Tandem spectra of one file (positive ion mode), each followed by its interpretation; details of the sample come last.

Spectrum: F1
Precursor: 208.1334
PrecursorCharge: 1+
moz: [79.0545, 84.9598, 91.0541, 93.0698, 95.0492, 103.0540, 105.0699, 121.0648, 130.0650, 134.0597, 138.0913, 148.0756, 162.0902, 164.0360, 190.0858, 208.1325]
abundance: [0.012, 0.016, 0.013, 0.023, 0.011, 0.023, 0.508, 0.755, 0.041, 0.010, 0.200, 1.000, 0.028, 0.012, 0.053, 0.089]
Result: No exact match. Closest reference: 3-hydroxybutyroyl tyramine, CC(O)CC(=O)NCCc1ccc(O)cc1 ([M+H]+ 224.1281), shifted by -15.9949 (-O). Likely C12H17NO2, observed as [M+H]+. The formula is firmer than the structure. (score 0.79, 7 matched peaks). RT 298 s.
Peaks:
- 79.0545: C6H7+
- 91.0541: C7H7+
- 93.0698: C7H9+
- 95.0492: C6H7O+
- 103.0540: C8H7+
- 105.0699: C8H9+
- 121.0648: C8H9O+
- 130.0650: C9H8N+
- 138.0913: C8H12NO+
- 148.0756: C9H10NO+
- 208.1325: C12H18NO2+ (precursor)

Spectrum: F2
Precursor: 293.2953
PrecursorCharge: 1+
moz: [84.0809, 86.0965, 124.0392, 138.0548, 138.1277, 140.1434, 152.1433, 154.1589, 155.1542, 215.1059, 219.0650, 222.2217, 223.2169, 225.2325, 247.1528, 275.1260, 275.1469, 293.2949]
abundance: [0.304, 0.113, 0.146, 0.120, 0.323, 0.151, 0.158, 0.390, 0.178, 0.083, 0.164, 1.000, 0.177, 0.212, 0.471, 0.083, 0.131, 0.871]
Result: Ion formula C19H37N2+; adduct and structure open. (p = 0.93). RT 308 s.
Peaks:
- 84.0809: C5H10N+
- 86.0965: C5H12N+
- 138.1277: C9H16N+
- 140.1434: C9H18N+
- 152.1433: C10H18N+
- 154.1589: C10H20N+
- 155.1542: C9H19N2+
- 222.2217: C15H28N+
- 223.2169: C14H27N2+
- 225.2325: C14H29N2+
- 293.2949: C19H37N2+ (precursor)

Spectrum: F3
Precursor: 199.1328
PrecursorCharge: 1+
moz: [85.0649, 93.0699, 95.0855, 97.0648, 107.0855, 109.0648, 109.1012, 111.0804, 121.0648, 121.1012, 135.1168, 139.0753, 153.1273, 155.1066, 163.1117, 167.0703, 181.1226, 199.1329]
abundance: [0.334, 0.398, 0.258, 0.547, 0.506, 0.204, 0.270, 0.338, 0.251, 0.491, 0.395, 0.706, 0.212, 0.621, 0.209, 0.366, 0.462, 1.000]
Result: Formula only (level 4): ion C11H19O3+; adduct uncertain. RT 314 s.
Peaks:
- 85.0649: C5H9O+
- 93.0699: C7H9+
- 95.0855: C7H11+
- 97.0648: C6H9O+
- 107.0855: C8H11+
- 109.0648: C7H9O+
- 109.1012: C8H13+
- 111.0804: C7H11O+
- 121.0648: C8H9O+
- 135.1168: C10H15+
- 139.0753: C8H11O2+
- 153.1273: C10H17O+
- 155.1066: C9H15O2+
- 163.1117: C11H15O+
- 181.1226: C11H17O2+
- 199.1329: C11H19O3+ (precursor)

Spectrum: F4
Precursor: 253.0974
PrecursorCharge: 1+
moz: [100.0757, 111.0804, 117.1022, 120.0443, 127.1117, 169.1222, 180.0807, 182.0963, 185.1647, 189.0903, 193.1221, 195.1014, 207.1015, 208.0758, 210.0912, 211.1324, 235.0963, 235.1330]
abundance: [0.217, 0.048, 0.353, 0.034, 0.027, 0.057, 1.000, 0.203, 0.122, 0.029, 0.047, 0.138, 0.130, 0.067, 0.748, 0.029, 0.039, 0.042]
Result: Ion formula C15H13N2O2+; adduct and structure open. (p = 0.99). RT 292 s.
Peaks:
- 180.0807: C13H10N+
- 182.0963: C13H12N+
- 208.0758: C14H10NO+
- 210.0912: C14H12NO+
Possible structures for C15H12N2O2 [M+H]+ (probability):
- Oxcarbazepine, NC(=O)N1c2ccccc2CC(=O)c2ccccc21, p=0.19
- Carbamazepine-10,11-epoxide, NC(=O)N1c2ccccc2C2OC2c2ccccc21, p=0.14
- NC(=O)N1C2=CC3OC3C=C2C=Cc2ccccc21, p=0.03
- other, p=0.64

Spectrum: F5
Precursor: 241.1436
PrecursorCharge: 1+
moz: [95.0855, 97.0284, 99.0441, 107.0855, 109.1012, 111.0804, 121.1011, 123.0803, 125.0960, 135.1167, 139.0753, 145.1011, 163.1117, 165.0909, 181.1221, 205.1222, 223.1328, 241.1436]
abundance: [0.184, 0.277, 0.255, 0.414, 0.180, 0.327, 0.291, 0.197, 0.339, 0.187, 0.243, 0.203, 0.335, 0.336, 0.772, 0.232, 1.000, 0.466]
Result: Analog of 2-((1S)-1-Hydroxypentyl)-4-methoxy-2,3-dihydropyran-6-one (CCCCC(O)C1CC(OC)=CC(=O)O1); mass difference +26.0157, +C2H2. Formula C13H20O4, [M+H]+. Treat the relationship as a lead only. RT 303 s.
Peaks:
- 95.0855: C7H11+
- 107.0855: C8H11+
- 109.1012: C8H13+
- 111.0804: C7H11O+
- 125.0960: C8H13O+
- 135.1167: C10H15+
- 139.0753: C8H11O2+
- 163.1117: C11H15O+
- 165.0909: C10H13O2+
- 181.1221: C11H17O2+
- 205.1222: C13H17O2+
- 223.1328: C13H19O3+
- 241.1436: C13H21O4+ (precursor)

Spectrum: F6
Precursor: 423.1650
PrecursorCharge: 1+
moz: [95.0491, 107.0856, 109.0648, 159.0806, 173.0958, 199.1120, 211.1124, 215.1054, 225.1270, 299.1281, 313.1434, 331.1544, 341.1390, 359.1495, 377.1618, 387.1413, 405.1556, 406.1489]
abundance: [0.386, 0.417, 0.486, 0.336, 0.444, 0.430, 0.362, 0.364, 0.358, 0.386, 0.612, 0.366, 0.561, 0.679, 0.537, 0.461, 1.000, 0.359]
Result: C21H27O9+; most likely C21H26O9 as [M+H]+. No structure assigned. (p = 0.91). RT 288 s.
Peaks:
- 95.0491: C6H7O+
- 107.0856: C8H11+
- 109.0648: C7H9O+
- 159.0806: C11H11O+
- 173.0958: C12H13O+
- 199.1120: C14H15O+
- 211.1124: C15H15O+
- 225.1270: C16H17O+
- 299.1281: C18H19O4+
- 313.1434: C19H21O4+
- 331.1544: C19H23O5+
- 341.1390: C20H21O5+
- 359.1495: C20H23O6+
- 405.1556: C21H25O8+

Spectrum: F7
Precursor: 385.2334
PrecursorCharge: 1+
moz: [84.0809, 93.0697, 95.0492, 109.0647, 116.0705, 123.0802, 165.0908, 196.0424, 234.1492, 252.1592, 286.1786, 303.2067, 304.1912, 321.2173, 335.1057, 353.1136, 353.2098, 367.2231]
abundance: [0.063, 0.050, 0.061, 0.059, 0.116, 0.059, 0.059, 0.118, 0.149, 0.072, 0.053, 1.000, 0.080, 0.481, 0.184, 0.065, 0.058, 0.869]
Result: C19H33N2O6+; most likely C19H32N2O6 as [M+H]+. No structure assigned. (p = 0.78). RT 312 s.
Peaks:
- 84.0809: C5H10N+
- 93.0697: C7H9+
- 95.0492: C6H7O+
- 109.0647: C7H9O+
- 116.0705: C5H10NO2+
- 165.0908: C10H13O2+
- 234.1492: C14H20NO2+
- 252.1592: C14H22NO3+
- 303.2067: C18H27N2O2+
- 304.1912: C18H26NO3+
- 321.2173: C18H29N2O3+
- 367.2231: C19H31N2O5+

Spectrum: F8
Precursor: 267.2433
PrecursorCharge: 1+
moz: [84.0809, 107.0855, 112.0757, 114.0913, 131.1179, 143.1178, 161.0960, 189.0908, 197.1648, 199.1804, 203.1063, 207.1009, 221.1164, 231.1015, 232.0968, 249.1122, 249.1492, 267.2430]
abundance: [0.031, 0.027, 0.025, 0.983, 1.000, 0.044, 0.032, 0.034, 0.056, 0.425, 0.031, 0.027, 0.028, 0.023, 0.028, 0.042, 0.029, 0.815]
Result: C16H31N2O+; most likely C16H30N2O as [M+H]+. No structure assigned. (p = 0.99). RT 299 s.
Peaks:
- 114.0913: C6H12NO+
- 131.1179: C6H15N2O+
- 143.1178: C7H15N2O+
- 197.1648: C11H21N2O+
- 199.1804: C11H23N2O+
- 267.2430: C16H31N2O+ (precursor)

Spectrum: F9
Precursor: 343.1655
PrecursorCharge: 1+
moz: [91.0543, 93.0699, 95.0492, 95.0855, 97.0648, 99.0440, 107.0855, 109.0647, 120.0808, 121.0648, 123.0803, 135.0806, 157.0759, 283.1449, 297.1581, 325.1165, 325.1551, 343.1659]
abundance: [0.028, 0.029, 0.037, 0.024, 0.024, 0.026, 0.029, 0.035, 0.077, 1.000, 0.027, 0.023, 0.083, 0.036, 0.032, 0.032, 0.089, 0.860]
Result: C19H23N2O4+; most likely C19H22N2O4 as [M+H]+. No structure assigned. (p = 0.76). RT 313 s.
Peaks:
- 120.0808: C8H10N+
- 121.0648: C8H9O+
- 157.0759: C10H9N2+
- 325.1551: C19H21N2O3+
- 343.1659: C19H23N2O4+ (precursor)

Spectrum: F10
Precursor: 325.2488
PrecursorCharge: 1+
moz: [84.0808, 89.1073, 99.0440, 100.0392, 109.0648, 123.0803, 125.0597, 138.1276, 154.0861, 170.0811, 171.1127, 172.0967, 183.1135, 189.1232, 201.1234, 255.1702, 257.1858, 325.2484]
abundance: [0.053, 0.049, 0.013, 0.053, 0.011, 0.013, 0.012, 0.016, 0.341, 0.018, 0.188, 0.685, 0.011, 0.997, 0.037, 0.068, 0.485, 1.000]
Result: C18H33N2O3+; most likely C18H32N2O3 as [M+H]+. No structure assigned. (p = 0.80). RT 303 s.
Peaks:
- 84.0808: C5H10N+
- 89.1073: C4H13N2+
- 100.0392: C4H6NO2+
- 154.0861: C8H12NO2+
- 171.1127: C8H15N2O2+
- 172.0967: C8H14NO3+
- 189.1232: C8H17N2O3+
- 255.1702: C13H23N2O3+
- 257.1858: C13H25N2O3+
- 325.2484: C18H33N2O3+ (precursor)

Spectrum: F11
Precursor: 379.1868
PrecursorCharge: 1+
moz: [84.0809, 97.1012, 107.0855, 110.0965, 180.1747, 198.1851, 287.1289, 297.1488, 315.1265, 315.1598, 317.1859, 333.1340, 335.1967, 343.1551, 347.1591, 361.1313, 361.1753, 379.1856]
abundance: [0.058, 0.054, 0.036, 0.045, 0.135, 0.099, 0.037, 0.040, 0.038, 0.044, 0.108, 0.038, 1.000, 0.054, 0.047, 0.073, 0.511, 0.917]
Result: Tentative composition C19H27N2O6+. (p = 0.53). RT 290 s.
Peaks:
- 84.0809: C5H10N+
- 97.1012: C7H13+
- 110.0965: C7H12N+
- 180.1747: C12H22N+
- 317.1859: C18H25N2O3+
- 335.1967: C18H27N2O4+
- 347.1591: C18H23N2O5+
- 361.1753: C19H25N2O5+
- 379.1856: C19H27N2O6+ (precursor)

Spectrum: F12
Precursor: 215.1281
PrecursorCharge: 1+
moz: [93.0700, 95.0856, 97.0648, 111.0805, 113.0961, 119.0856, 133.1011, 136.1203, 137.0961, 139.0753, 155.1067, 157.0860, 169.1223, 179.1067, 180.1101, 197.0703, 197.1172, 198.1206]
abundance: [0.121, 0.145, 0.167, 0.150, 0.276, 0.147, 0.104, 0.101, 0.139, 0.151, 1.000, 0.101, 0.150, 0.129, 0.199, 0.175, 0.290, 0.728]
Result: C11H19O4+; most likely C11H18O4 as [M+H]+. No structure assigned. (p = 0.98). RT 297 s.
Peaks:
- 93.0700: C7H9+
- 95.0856: C7H11+
- 97.0648: C6H9O+
- 111.0805: C7H11O+
- 113.0961: C7H13O+
- 119.0856: C9H11+
- 137.0961: C9H13O+
- 139.0753: C8H11O2+
- 155.1067: C9H15O2+
- 157.0860: C8H13O3+
- 169.1223: C10H17O2+
- 179.1067: C11H15O2+
- 197.1172: C11H17O3+

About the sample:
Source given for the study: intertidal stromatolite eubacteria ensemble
Mass spectrometer: Q Exactive
Sample metadata: setting: stromatolite barrage pool; material: pool water (dissolved organic matter); site: S7; method: C18 reverse phase, positive ESI, Q Exactive
Data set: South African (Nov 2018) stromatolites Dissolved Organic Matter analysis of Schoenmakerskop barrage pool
